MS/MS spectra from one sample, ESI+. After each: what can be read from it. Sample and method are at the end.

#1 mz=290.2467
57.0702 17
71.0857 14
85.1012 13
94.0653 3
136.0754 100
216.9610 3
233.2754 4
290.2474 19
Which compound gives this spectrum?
Main product ions: 136.0754 C8H10NO+, 57.0702 C4H9+. C19H32NO+; most likely C19H31NO as [M+H]+. No structure assigned. RT = 7.3 min

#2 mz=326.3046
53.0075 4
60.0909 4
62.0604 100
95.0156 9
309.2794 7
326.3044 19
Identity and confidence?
Fragments are those of a N-acylethanolamine. Mass fits NAE 18:1, C20H39NO2, as [M+H]+. RT = 7.5 min

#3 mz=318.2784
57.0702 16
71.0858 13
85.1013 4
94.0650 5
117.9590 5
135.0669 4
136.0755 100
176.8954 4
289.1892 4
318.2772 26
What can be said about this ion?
Assigned ions: 136.0755 C8H10NO+, 94.0650 C6H8N+, 71.0858 C5H11+, 57.0702 C4H9+. Composition C21H36NO+; not identified further. RT = 7.9 min

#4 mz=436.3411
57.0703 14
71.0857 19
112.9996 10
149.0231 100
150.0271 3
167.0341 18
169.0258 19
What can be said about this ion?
C26H46NO4+; most likely C26H42O4 as [M+NH4]+. No structure assigned. RT = 9.0 min.
Ranked candidates for C26H42O4 [M+NH4]+: Dinonyl phthalate, CCCCCCCCCOC(=O)c1ccccc1C(=O)OCCCCCCCCC 0.11 | Octyl decyl phthalate, CCCCCCCCCCOC(=O)c1ccccc1C(=O)OCCCCCCCC 0.05 | 1-O-heptyl 2-O-undecyl benzene-1,2-dicarboxylate, CCCCCCCCCCCOC(=O)c1ccccc1C(=O)OCCCCCCC 0.04 | bis(2-ethylheptyl) benzene-1,2-dicarboxylate, CCCCCC(CC)COC(=O)c1ccccc1C(=O)OCC(CC)CCCCC 0.03 | none of these 0.77

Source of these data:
Species: Mus musculus
Acquired on: Q Exactive
Preparation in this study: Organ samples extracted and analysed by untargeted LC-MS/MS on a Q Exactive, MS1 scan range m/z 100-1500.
Run details: sex: female; material: lung
Project: ABX 3D Mouse Plates 22-28
Accession: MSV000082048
